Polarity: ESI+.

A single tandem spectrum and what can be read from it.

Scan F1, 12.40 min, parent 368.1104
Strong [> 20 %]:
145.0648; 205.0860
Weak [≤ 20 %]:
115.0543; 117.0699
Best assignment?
Composition C18H17F3NO4+; not identified further. Likely class: Benzene and substituted derivatives.
Peak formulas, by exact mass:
  115.0543: C9H7+
  117.0699: C9H9+
  145.0648: C10H9O+
  205.0860: C12H13O3+ (loss of C6H4F3NO)
